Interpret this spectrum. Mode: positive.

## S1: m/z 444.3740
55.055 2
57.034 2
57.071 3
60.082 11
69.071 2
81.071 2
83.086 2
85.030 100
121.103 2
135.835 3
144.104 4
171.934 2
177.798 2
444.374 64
C25H50NO5+; most likely C25H49NO5 as [M+H]+. No structure assigned. Likely class: Fatty Acyls. (p = 0.99). tR 6.4 min.
Peak assignments: 60.082 C3H10N+; 85.030 C4H5O2+; 444.374 C25H50NO5+ (precursor)

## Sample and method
Sample origin: Mus musculus
Instrument: Q Exactive
Study: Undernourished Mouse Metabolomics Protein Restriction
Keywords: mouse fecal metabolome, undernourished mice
